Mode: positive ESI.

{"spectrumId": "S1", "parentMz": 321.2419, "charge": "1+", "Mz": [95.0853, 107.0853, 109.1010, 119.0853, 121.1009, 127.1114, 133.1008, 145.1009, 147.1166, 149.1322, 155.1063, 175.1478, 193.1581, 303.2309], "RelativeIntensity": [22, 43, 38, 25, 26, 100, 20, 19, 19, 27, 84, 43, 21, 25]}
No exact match. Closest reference: FA 18:4 ([M+H]+ 277.2162), shifted by +44.0262 (+C2H4O). That gives C20H32O3 ([M+H]+). The formula is firmer than the structure. Eluted at 8.0 min.

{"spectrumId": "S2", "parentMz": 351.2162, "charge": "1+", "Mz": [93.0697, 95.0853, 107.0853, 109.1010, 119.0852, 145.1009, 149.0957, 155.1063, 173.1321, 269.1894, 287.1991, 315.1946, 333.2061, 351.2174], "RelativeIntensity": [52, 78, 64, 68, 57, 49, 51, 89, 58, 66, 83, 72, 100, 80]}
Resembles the [M+H-H2O]+ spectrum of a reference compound (CC1CCC2(CO)C(C(=O)O)=CCCC2C1(C)CCC(CO)CCO, m/z 337.2373); the precursor differs by +O -H2. That gives C20H31O5+. The scaffold is a hypothesis. Eluted at 8.5 min.

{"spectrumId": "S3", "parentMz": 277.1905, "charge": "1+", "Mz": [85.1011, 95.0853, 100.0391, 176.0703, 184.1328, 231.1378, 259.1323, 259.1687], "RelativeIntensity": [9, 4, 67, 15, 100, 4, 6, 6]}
Ion C16H25N2O2+, likely [M+H]+ of C16H24N2O2; structure open. Class: Benzene and substituted derivatives. Eluted at 8.1 min.
Ranked candidates for C16H24N2O2 [M+H]+: N-hexyl-N'-phenylbutanediamide, CCCCCCNC(=O)CCC(=O)Nc1ccccc1 (0.33) | other (0.67)

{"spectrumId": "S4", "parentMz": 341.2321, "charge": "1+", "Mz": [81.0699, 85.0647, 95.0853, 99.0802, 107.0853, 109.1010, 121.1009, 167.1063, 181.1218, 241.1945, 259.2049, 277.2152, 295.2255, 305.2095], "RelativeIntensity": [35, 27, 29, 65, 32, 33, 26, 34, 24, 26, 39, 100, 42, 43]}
Ion formula C19H33O5+; adduct and structure open. Eluted at 7.4 min.

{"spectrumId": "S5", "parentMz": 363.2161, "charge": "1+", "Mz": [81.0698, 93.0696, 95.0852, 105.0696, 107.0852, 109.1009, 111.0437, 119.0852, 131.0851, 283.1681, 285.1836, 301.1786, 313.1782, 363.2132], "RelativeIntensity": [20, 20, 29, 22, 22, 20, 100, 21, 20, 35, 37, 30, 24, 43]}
Ion formula C21H31O5+; adduct and structure open. Eluted at 8.7 min.

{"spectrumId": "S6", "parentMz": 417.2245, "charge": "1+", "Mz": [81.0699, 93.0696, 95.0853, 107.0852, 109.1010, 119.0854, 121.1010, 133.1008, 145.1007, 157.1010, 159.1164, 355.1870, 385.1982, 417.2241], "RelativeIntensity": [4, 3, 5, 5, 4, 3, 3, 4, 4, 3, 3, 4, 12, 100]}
Ion C22H34NaO6+, likely [M+Na]+ of C22H34O6; structure open. Eluted at 8.8 min.

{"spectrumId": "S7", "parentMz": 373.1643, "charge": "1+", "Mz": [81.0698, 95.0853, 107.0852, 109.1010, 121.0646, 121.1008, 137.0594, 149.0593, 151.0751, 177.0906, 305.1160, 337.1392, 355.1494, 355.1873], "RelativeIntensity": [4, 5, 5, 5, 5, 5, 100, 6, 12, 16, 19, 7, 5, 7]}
[M+H]+ of C21H24O6. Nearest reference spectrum arctigenin, COc1cc(CC2C(=O)OCC2Cc2ccc(OC)c(OC)c2)ccc1O; the fit is partial, so an isomer is as likely. Eluted at 8.0 min.

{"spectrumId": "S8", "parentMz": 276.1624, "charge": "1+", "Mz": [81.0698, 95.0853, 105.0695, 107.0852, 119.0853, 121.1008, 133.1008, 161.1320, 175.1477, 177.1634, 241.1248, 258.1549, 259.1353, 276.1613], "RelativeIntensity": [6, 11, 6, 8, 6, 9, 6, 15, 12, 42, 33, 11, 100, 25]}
Ion C13H26NO3S+, likely [M+NH4]+ of C13H22O3S; structure open. Eluted at 7.5 min.

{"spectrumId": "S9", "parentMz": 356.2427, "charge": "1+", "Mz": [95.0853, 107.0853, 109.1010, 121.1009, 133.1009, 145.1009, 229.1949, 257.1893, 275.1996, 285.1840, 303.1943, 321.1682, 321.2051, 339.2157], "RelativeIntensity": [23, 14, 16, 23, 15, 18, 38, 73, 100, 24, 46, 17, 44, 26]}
Ion formula C19H34NO5+; adduct and structure open. Eluted at 8.1 min.

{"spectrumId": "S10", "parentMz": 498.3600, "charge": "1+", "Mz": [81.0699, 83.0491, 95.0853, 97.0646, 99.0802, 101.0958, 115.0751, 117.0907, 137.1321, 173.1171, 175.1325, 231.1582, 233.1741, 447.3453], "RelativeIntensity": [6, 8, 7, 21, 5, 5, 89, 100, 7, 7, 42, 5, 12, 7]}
The ion is best explained as C28H52NO4S+. Eluted at 7.9 min.

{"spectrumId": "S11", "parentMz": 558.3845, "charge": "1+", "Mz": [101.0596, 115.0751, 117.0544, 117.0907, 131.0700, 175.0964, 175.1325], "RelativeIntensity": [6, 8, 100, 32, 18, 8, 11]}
Ion C26H56NO11+, likely [M+NH4]+ of C26H52O11; structure open. Eluted at 8.0 min.
Ranked candidates for C26H52O11 [M+NH4]+: CC(O)COC(C)COC(C)COC(C)COC(C)COC(C)COC(C)COC(C)COCC(=O)O (in silico) (0.09) | CC(CO)OCC(C)OCC(C)OCC(C)OCC(C)OCC(C)OCC(C)OCC(C)OCC(=O)O (in silico) (0.03) | other (0.88)

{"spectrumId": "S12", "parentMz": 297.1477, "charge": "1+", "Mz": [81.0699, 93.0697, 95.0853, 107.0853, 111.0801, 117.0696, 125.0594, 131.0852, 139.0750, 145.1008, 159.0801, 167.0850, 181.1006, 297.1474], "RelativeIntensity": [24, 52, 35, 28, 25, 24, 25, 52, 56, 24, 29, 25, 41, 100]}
Ion formula probably C19H21O3+. Possibly formed in the source. Eluted at 8.9 min.

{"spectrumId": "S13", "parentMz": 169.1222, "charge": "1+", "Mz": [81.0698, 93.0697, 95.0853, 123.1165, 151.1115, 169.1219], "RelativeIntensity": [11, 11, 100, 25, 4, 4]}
Ion formula C10H17O2+; adduct and structure open. Eluted at 7.6 min.

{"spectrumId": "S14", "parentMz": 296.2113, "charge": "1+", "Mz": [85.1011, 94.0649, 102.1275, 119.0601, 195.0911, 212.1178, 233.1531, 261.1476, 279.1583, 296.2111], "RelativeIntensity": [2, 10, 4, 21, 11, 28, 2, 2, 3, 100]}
Ion C19H26N3+, likely [M+H]+ of C19H25N3; structure open. Eluted at 8.0 min.

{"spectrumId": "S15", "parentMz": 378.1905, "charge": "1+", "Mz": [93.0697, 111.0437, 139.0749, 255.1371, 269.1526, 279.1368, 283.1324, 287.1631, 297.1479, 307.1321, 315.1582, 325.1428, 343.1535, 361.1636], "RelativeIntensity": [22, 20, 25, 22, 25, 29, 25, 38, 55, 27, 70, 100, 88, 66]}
Ion C20H28NO6+, likely [M+NH4]+ of C20H24O6; structure open. Eluted at 7.7 min.

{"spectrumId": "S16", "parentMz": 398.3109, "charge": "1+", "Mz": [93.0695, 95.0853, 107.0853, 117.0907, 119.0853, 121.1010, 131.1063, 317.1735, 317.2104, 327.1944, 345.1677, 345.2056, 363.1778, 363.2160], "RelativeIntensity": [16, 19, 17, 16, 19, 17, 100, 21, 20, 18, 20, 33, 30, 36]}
Ion C19H44NO7+, likely [M+NH4]+ of C19H40O7; structure open. Class: Organooxygen compounds. Eluted at 7.7 min.
Ranked candidates for C19H40O7 [M+NH4]+: COCC(C)OCC(C)OCC(C)OCC(C)OCC(C)OCC(C)O (0.10) | COCCCOCCCOCCCOCCCOCCCOCCCO (0.05) | COC(C)COC(C)COC(C)COC(C)COC(C)COC(C)CO (0.03) | other (0.82)

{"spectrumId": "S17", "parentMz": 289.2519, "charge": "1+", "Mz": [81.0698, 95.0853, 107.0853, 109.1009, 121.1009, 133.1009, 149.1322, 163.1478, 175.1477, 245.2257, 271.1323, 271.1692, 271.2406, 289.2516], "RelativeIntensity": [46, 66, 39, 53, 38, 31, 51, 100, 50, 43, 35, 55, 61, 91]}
Ion formula C20H33O+; adduct and structure open. Eluted at 9.0 min.

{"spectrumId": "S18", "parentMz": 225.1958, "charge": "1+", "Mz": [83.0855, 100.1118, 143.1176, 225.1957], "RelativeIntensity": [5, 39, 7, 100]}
C13H24N2O, seen as [M+H]+; assigned to Dicyclohexylurea, O=C(NC1CCCCC1)NC1CCCCC1. Eluted at 8.4 min.
Ranked candidates for C13H24N2O [M+H]+: Dicyclohexylurea, O=C(NC1CCCCC1)NC1CCCCC1 (0.98) | other (0.02)

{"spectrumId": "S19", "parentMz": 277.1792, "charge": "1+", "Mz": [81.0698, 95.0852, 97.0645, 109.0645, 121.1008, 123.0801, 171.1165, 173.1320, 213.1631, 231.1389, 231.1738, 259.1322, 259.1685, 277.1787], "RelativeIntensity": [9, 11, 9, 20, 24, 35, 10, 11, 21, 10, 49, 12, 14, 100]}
Level 3: related to the [M+H]+ ion of pinusolidic acid, C=C1CCC2C(C)(C(=O)O)CCCC2(C)C1CCC1=CCOC1=O, with -C3H4O (-56.0262 Da). Formula C17H24O3, [M+H]+. The formula is firmer than the structure. Eluted at 7.9 min.

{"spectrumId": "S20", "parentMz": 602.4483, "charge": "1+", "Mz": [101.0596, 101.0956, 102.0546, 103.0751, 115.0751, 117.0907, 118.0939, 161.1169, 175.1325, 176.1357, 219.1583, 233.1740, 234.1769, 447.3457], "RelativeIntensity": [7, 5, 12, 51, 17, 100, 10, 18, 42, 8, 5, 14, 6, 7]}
Ion C29H64NO11+, likely [M+NH4]+ of C29H60O11; structure open. Eluted at 8.5 min.

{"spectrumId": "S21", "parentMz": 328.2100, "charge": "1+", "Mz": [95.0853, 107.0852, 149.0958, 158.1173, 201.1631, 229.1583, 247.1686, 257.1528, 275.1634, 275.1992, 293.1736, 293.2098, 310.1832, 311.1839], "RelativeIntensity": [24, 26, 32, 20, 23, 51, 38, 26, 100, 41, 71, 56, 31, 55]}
Ion formula C17H30NO5+; adduct and structure open. Eluted at 9.0 min.

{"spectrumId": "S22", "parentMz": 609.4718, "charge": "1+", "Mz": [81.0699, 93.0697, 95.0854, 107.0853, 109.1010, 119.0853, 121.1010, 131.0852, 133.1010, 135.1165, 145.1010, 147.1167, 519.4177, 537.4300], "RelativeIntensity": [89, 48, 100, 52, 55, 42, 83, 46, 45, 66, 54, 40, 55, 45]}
Ion formula probably C36H65O7+. Eluted at 8.6 min.

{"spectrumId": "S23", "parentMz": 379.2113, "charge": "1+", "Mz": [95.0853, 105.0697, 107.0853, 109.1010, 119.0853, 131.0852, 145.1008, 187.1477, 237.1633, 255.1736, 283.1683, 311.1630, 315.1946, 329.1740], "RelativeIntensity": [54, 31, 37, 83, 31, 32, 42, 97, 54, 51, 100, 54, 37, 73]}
Ion formula C21H31O6+; adduct and structure open. Eluted at 8.4 min.

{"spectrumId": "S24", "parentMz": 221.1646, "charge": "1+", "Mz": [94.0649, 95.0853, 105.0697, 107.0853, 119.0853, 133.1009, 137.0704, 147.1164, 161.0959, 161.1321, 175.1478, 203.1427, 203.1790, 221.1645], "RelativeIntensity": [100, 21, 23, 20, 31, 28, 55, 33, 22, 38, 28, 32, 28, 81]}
Ion C13H21N2O+, likely [M+H]+ of C13H20N2O; structure open. Eluted at 9.0 min.

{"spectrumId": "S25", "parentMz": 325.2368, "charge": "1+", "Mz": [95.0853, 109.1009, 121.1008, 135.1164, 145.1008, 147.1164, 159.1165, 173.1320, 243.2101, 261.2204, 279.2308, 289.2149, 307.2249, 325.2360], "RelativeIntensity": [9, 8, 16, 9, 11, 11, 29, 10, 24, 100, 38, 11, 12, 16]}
Ion C19H33O4+, likely [M+H]+ of C19H32O4; structure open. Eluted at 8.4 min.

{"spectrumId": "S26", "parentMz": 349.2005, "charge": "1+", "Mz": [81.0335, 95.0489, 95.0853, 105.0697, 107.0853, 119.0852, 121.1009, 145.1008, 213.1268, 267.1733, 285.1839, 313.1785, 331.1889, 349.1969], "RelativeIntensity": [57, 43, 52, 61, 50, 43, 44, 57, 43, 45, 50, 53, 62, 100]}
Level 3: related to the [M+H]+ ion of 5-[2-(furan-3-yl)ethyl]-8a-(hydroxymethyl)-5,6-dimethyl-3,4,4a,6,7,8-hexahydronaphthalene-1-carboxylic acid, CC1CCC2(CO)C(C(=O)O)=CCCC2C1(C)CCc1ccoc1, with +O (+15.9949 Da). Likely C20H28O5, observed as [M+H]+. The link is tentative. Eluted at 8.4 min.

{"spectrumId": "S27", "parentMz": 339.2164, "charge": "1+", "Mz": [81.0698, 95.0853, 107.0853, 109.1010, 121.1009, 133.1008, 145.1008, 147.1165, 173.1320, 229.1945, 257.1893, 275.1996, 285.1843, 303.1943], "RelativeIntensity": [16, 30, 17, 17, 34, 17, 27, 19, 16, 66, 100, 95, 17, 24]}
Ion formula C19H31O5+; adduct and structure open. Eluted at 8.1 min.

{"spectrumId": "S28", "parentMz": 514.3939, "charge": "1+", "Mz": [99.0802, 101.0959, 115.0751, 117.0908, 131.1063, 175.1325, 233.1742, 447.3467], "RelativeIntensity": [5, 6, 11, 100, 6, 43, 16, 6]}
Ion C25H56NO9+, likely [M+NH4]+ of C25H52O9; structure open. Eluted at 9.0 min.

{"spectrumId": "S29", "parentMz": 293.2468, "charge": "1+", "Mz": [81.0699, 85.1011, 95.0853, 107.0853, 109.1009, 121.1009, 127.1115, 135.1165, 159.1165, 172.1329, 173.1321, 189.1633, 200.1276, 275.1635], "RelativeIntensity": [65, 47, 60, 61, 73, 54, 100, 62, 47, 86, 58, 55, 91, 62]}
Ion C19H33O2+, likely [M+H]+ of C19H32O2; structure open. Eluted at 7.8 min.

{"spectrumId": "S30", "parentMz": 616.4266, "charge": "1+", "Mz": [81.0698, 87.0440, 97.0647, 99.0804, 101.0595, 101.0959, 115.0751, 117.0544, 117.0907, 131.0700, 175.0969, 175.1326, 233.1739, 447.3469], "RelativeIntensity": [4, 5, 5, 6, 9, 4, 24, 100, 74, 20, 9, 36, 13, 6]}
Ion C29H62NO12+, likely [M+NH4]+ of C29H58O12; structure open. Eluted at 8.7 min.
Ranked candidates for C29H58O12 [M+NH4]+: CC(O)COC(C)COC(C)COC(C)COC(C)COC(C)COC(C)COC(C)COC(C)COCC(=O)O (in silico) (0.09) | CC(CO)OCC(C)OCC(C)OCC(C)OCC(C)OCC(C)OCC(C)OCC(C)OCC(C)OCC(=O)O (in silico) (0.04) | other (0.87)

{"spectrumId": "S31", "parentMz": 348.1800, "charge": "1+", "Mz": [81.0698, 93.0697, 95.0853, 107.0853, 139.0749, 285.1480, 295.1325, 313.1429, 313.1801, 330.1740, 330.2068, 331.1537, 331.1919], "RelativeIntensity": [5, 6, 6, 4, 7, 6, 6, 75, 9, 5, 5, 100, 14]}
Ion C19H26NO5+, likely [M+NH4]+ of C19H22O5; structure open. Eluted at 7.8 min.

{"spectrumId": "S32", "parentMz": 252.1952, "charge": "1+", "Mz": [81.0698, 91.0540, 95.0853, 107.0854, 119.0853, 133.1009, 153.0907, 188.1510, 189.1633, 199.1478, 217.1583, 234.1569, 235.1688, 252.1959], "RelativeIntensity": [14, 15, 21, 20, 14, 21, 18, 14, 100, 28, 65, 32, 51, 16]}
Ion C15H26NO2+, likely [M+NH4]+ of C15H22O2; structure open. Eluted at 8.6 min.

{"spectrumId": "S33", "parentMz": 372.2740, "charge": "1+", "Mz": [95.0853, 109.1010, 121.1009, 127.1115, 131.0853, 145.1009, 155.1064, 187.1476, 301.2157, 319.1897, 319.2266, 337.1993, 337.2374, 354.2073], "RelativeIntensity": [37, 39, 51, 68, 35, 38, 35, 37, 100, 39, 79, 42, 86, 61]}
Ion C20H38NO5+, likely [M+NH4]+ of C20H34O5; structure open. Eluted at 8.2 min.
Ranked candidates for C20H34O5 [M+NH4]+: alprostadil, CCCCCC(O)C=CC1C(O)CC(=O)C1CCCCCCC(=O)O (0.14) | CC1CCC2(CO)C(C(=O)O)=CCCC2C1(C)CCC(CO)CCO (0.05) | Prostaglandin H1, CCCCCC(O)C=CC1C2CC(OO2)C1CCCCCCC(=O)O (0.04) | other (0.77)
